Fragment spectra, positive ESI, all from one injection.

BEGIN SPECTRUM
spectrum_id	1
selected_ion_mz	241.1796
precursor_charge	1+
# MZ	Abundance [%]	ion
107.0860	86	C8H11+
121.1014	39	C9H13+
123.1171	90	C9H15+
125.0964	50	C8H13O+
147.1169	55	C11H15+
149.1326	34	C11H17+
165.1275	100	C11H17O+
183.1380	35	C11H19O2+
223.1693	60	C14H23O2+
241.1781	53	C14H25O3+ (precursor)
END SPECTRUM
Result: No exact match. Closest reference: 7-methylidene-10-oxo-4-propan-2-ylundec-5-enoic acid, C=C(C=CC(CCC(=O)O)C(C)C)CCC(C)=O ([M+H]+ 253.1798), shifted by -12.0000 (-C). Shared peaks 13, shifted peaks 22. That gives C14H24O3 ([M+H]+). The link is tentative. It comes off at 506 s.

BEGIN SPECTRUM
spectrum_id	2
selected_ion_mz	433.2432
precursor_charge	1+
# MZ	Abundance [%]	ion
83.0861	8	C6H11+
97.1018	41	C7H13+
107.0863	9	C8H11+
125.0964	58	C8H13O+
171.1015	8	C9H15O3+
189.1122	54	C9H17O4+
227.1278	100	C12H19O4+
245.1384	40	C12H21O5+
397.2219	17	C21H33O7+
415.2326	51	C21H35O8+
END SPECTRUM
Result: Ion formula probably C21H37O9+. It comes off at 479 s.

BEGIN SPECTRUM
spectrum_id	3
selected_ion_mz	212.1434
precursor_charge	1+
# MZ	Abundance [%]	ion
88.9532	9
91.0548	38	C7H7+
106.9635	4
120.0811	24	C8H10N+
121.0889	50	C8H11N+•
124.9743	2
147.9894	5
152.1161	2
182.0966	3	C13H12N+
212.1436	100	C15H18N+ (precursor)
END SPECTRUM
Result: C15H18N+; most likely C15H17N as [M+H]+. No structure assigned. Likely class: Benzene and substituted derivatives. It comes off at 521 s.
Structure candidates, most likely first: N-benzyl-N-ethylaniline, CCN(Cc1ccccc1)c1ccccc1 as [M+H]+ 0.08; benzyl-dimethyl-phenylazanium, C[N+](C)(Cc1ccccc1)c1ccccc1 as [M]+ 0.04; none of these 0.88

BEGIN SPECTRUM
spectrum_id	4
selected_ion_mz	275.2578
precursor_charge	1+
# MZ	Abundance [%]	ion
111.1172	53	C8H15+
129.1276	100	C8H17O+
257.2672	3
275.2553	14	C16H35O3+ (precursor)
END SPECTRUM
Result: Ion formula C16H35O3+; adduct and structure open. It comes off at 565 s.

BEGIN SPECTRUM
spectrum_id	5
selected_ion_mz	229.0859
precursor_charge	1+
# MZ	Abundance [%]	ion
105.0340	100	C7H5O+
212.0656	16
END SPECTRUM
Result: C14H13O3+; most likely C14H12O3 as [M+H]+. No structure assigned. Likely class: Depsides and depsidones. It comes off at 505 s.
Structure candidates for C14H12O3 [M+H]+, most likely first: (4-methoxyphenyl) benzoate, COc1ccc(OC(=O)c2ccccc2)cc1 0.10; none of these 0.90

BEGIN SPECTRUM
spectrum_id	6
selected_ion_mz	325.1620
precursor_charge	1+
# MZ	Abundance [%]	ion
81.0705	29	C6H9+
83.0103	2
95.0862	2
123.1172	59	C9H15+
183.1382	4	C11H19O2+
205.1206	2
243.1597	2	C13H23O4+
265.1122	2
265.1409	31	C13H22NaO4+
325.1609	100	C15H26NaO6+ (precursor)
END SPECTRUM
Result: C15H26NaO6+; most likely C15H26O6 as [M+Na]+. No structure assigned. Likely class: Carboxylic acids and derivatives. It comes off at 568 s.
Structure candidates for C15H26O6 [M+Na]+, most likely first: (3,6-diacetyloxy-2,4-dimethylheptyl) acetate, CC(=O)OCC(C)C(OC(C)=O)C(C)CC(C)OC(C)=O 0.05; [(3R,4S,6R)-4,6-diacetyloxy-7-methyloctan-3-yl] acetate, CCC(OC(C)=O)C(CC(OC(C)=O)C(C)C)OC(C)=O 0.04; CCCCCC(OC(C)=O)C(CCOC(C)=O)OC(C)=O (in silico) 0.03; none of these 0.88

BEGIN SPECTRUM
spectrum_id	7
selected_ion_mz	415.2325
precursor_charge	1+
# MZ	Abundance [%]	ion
83.0861	29	C6H11+
93.0705	12	C7H9+
97.1018	83	C7H13+
107.0860	23	C8H11+
125.0964	100	C8H13O+
171.1024	11	C9H15O3+
189.1122	84	C9H17O4+
227.1280	76	C12H19O4+
397.2212	13
415.2327	67	C21H35O8+ (precursor)
END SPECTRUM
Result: Ion formula C21H35O8+; adduct and structure open. Possibly an in-source product of scan 2. It comes off at 479 s.

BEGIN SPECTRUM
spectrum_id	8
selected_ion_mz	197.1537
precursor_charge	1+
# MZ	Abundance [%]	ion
83.0862	4	C6H11+
95.0498	6	C6H7O+
95.0862	9	C7H11+
99.0446	17	C5H7O2+
109.0653	4	C7H9O+
109.1016	5	C8H13+
123.0807	10	C8H11O+
127.0756	8	C7H11O2+
151.1481	5	C11H19+
197.1539	100	C12H21O2+ (precursor)
END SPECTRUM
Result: Ion formula C12H21O2+; adduct and structure open. It comes off at 576 s.

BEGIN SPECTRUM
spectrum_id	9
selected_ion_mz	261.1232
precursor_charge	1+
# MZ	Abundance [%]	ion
95.0863	4	C7H11+
148.0757	7	C9H10NO+
161.1075	15	C10H13N2+
169.1590	8
188.0948	11	C11H12N2O+•
189.1023	100	C11H13N2O+
189.1394	4
217.1338	31	C13H17N2O+
233.0933	4	C12H13N2O3+
261.1248	87	C14H17N2O3+ (precursor)
END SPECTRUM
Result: Ion formula C14H17N2O3+; adduct and structure open. Likely class: Azoles. It comes off at 508 s.

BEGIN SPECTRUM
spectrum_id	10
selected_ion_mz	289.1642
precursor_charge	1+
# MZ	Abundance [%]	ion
90.9773	8
109.1016	33	C8H13+
119.0858	4	C9H11+
137.0962	32	C9H13O+
165.0912	17
169.1224	100	C10H17O2+
179.1066	4	C11H15O2+
197.1171	11	C11H17O3+
229.1434	18	C12H21O4+
257.1385	6	C13H21O5+
END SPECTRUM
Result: C14H25O6+; most likely C14H24O6 as [M+H]+. No structure assigned. It comes off at 526 s.

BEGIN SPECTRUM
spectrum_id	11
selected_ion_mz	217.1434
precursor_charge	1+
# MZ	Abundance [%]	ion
79.0549	9	C6H7+
83.0862	23	C6H11+
93.0704	9	C7H9+
97.1017	81	C7H13+
107.0860	36	C8H11+
125.0963	100	C8H13O+
135.0806	26	C9H11O+
153.0911	23	C9H13O2+
171.1380	11	C10H19O2+
217.1435	39	C11H21O4+ (precursor)
END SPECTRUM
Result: Ion formula C11H21O4+; adduct and structure open. It comes off at 477 s.

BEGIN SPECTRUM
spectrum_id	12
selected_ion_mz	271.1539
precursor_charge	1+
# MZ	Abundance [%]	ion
81.0707	9	C6H9+
109.1016	9	C8H13+
123.1171	83	C9H15+
133.1013	28	C10H13+
151.1119	100	C10H15O+
179.1068	55	C11H15O2+
183.1382	98	C11H19O2+
193.1225	19	C12H17O2+
211.1330	26	C12H19O3+
243.1590	12	C13H23O4+
END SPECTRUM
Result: C14H23O5+; most likely C14H22O5 as [M+H]+. No structure assigned. It comes off at 563 s.

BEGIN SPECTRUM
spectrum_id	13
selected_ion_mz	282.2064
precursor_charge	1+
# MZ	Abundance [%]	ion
109.1016	6	C8H13+
135.0806	8	C9H11O+
149.1328	9	C11H17+
177.1280	5	C12H17O+
180.1389	6	C11H18NO+
195.1386	15	C12H19O2+
208.1333	32	C12H18NO2+
236.2010	23	C15H26NO+
264.1960	37	C16H26NO2+
282.2080	100	C16H28NO3+ (precursor)
END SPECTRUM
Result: C16H28NO3+; most likely C16H27NO3 as [M+H]+. No structure assigned. It comes off at 499 s.

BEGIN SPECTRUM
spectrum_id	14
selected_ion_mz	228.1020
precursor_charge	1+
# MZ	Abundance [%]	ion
95.0862	6
106.0656	26	C7H8N+
108.0449	13	C6H6NO+
167.0731	4
168.0811	4	C12H10N+
175.1484	4
185.0837	7	C12H11NO+•
198.0914	7	C13H12NO+
200.1071	43	C13H14NO+
228.1022	100	C14H14NO2+ (precursor)
END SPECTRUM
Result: Ion formula C14H14NO2+; adduct and structure open. It comes off at 498 s.

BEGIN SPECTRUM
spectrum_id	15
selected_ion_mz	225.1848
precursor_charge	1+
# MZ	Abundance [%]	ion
85.0654	14	C5H9O+
91.0547	16	C7H7+
95.0861	10	C7H11+
107.0859	19	C8H11+
109.1016	29	C8H13+
119.0858	15	C9H11+
121.1014	9	C9H13+
133.1013	66
149.1326	100	C11H17+
189.1638	15	C14H21+
END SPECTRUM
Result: C14H25O2+; most likely C14H24O2 as [M+H]+. No structure assigned. It comes off at 573 s.

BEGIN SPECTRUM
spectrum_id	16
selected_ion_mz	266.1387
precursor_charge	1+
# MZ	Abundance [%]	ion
196.0607	59	C9H10NO4+
224.0920	100	C11H14NO4+
266.1404	23	C14H20NO4+ (precursor)
END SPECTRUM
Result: Ion formula C14H20NO4+; adduct and structure open. It comes off at 581 s.

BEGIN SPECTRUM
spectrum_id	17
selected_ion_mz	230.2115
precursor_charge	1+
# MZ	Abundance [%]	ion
81.0705	14	C6H9+
95.0861	28	C7H11+
97.1018	14	C7H13+
107.0860	13	C8H11+
109.1016	12	C8H13+
121.1015	20	C9H13+
135.1171	17	C10H15+
137.1326	38	C10H17+
177.1640	49	C13H21+
213.1851	100	C13H25O2+
END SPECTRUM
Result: Ion formula C13H28NO2+; adduct and structure open. Likely class: Organooxygen compounds. It comes off at 556 s.

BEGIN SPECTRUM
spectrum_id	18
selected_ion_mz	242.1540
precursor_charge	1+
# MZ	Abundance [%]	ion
81.0704	1	C6H9+
93.0707	1	C7H9+
186.0915	1	C12H12NO+
189.1644	1
199.1346	1
200.1073	6	C13H14NO+
213.1504	1
224.1438	3	C16H18N+
227.0768	2
242.1546	100	C16H20NO+ (precursor)
END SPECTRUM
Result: Ion formula C16H20NO+; adduct and structure open. It comes off at 578 s.

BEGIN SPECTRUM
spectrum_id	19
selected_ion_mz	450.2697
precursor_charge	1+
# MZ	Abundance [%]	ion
83.0862	6	C6H11+
97.1017	29	C7H13+
107.0860	8	C8H11+
125.0964	45	C8H13O+
171.1016	8	C9H15O3+
189.1123	49	C9H17O4+
227.1279	100	C12H19O4+
245.1384	46	C12H21O5+
397.2222	23	C21H33O7+
415.2328	67	C21H35O8+
END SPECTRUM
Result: Ion formula probably C21H40NO9+. It comes off at 479 s.

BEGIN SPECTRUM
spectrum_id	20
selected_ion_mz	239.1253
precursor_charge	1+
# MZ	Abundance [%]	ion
95.0859	7	C7H11+
105.0339	28	C7H5O+
107.0859	7	C8H11+
121.1015	9	C9H13+
123.0807	54	C8H11O+
133.1013	9	C10H13+
163.0754	24
198.1854	33
221.1536	8
239.1254	100	C11H20NaO4+ (precursor)
END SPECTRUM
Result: C11H20NaO4+; most likely C11H20O4 as [M+Na]+. No structure assigned. This ion alone may not settle the call. It comes off at 481 s.

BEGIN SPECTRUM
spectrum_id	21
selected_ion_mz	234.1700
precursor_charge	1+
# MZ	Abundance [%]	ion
83.0861	8	C6H11+
97.1017	34	C7H13+
107.0860	18	C8H11+
125.0963	55	C8H13O+
135.0806	18	C9H11O+
153.0911	21	C9H13O2+
171.1017	6	C9H15O3+
171.1380	10	C10H19O2+
189.1122	7	C9H17O4+
217.1436	100	C11H21O4+
END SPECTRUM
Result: Ion formula C11H24NO4+; adduct and structure open. It comes off at 478 s.

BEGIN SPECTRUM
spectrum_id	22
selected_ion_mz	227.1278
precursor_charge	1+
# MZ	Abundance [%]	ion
90.9773	6
99.0810	5	C6H11O+
121.0286	2	C7H5O2+
139.0392	6	C7H7O3+
153.0548	11	C8H9O3+
163.1118	4	C11H15O+
171.0654	17	C8H11O4+
209.1165	3
209.1531	3
227.1279	100	C12H19O4+ (precursor)
END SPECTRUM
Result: C12H19O4+; most likely C12H18O4 as [M+H]+. No structure assigned. It comes off at 490 s.
Structure candidates for C12H18O4 [M+H]+, most likely first: CCCCOC(=O)C1=CC(=O)CC(C)(C)O1 0.16; none of these 0.84

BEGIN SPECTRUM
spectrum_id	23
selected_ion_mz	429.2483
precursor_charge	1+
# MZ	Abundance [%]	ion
153.0548	5	C8H9O3+
181.0498	13	C9H9O4+
191.1077	6	C12H15O2+
209.1173	55	C12H17O3+
219.1008	5
237.1122	100	C13H17O4+
265.1797	4	C16H25O3+
293.1746	32	C17H25O4+
355.1759	9	C18H27O7+
411.2382	34	C22H35O7+
END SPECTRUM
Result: Ion formula C22H37O8+; adduct and structure open. It comes off at 492 s.

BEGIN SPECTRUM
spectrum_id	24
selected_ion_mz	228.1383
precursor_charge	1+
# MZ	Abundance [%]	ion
120.0810	9	C8H10N+
121.0890	5	C8H11N+•
186.1277	3	C13H16N+
195.1043	3
197.0958	4	C14H13O+
200.1067	2	C13H14NO+
210.1270	6
213.0608	7
213.1149	30	C14H15NO+•
228.1383	100	C15H18NO+ (precursor)
END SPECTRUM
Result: C15H18NO+; most likely C15H17NO as [M+H]+. No structure assigned. It comes off at 549 s.

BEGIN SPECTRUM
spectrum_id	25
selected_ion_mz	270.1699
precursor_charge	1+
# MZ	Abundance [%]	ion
105.0341	25	C7H5O+
121.1015	15	C9H13+
123.0810	10	C8H11O+
137.0966	9	C9H13O+
161.1324	19	C12H17+
179.0706	10
217.1225	15	C14H17O2+
235.1332	17	C14H19O3+
253.1436	100	C14H21O4+
270.1726	18	C14H24NO4+ (precursor)
END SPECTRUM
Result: Ion formula C14H24NO4+; adduct and structure open. It comes off at 538 s.

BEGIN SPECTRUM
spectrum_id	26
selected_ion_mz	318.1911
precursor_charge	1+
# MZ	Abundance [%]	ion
113.0601	100	C6H9O2+
121.1015	15	C9H13+
127.0756	4
149.0962	5	C10H13O+
177.0912	15
181.1224	12	C11H17O2+
191.1068	9	C12H15O2+
209.1174	11	C12H17O3+
241.1435	22	C13H21O4+
269.1384	14	C14H21O5+
END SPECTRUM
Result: C15H28NO6+; most likely C15H24O6 as [M+NH4]+. No structure assigned. It comes off at 561 s.

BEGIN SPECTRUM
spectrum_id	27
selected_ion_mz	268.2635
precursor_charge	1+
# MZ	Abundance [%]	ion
109.1016	5	C8H13+
126.1280	14	C8H16N+
238.2530	53	C16H32N+
268.2636	100	C17H34NO+ (precursor)
END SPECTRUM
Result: Ion formula C17H34NO+; adduct and structure open. It comes off at 501 s.

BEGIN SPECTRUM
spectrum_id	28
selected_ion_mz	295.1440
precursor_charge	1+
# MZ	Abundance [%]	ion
90.9773	6
97.0654	7	C6H9O+
108.0814	3
111.0806	4
121.1016	7	C9H13+
123.0806	10	C8H11O+
146.0598	5	C9H8NO+
149.0235	5
160.0760	13	C10H10NO+
188.0708	100	C11H10NO2+
END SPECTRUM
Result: C18H19N2O2+; most likely C18H18N2O2 as [M+H]+. No structure assigned. It comes off at 553 s.

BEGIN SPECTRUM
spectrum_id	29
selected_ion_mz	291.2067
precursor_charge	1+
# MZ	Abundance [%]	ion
94.0658	25	C6H8N+
111.0446	61	C6H7O2+
146.0603	17	C9H8NO+
158.0968	7	C11H12N+
161.0271	3
179.0379	4
186.0917	33
204.1023	25	C12H14NO2+
246.1492	100	C15H20NO2+
END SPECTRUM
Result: Level 4: C17H26N2O2 | [M+H]+. It comes off at 580 s.

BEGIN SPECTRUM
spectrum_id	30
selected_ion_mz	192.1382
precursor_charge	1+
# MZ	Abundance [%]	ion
91.0545	3
100.0762	6	C5H10NO+
119.0495	100	C8H7O+
128.0195	9
133.0646	3
192.1391	87	C12H18NO+ (precursor)
END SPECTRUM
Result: Ion formula C12H18NO+; adduct and structure open. It comes off at 480 s.

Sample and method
Source given for the study: environmental samples
Instrument: Q Exactive
Material: seawater dissolved organic matter
Method: acidic mobile phase
Setting: surface seawater, pier
Study: 2D-DOM I
Accession: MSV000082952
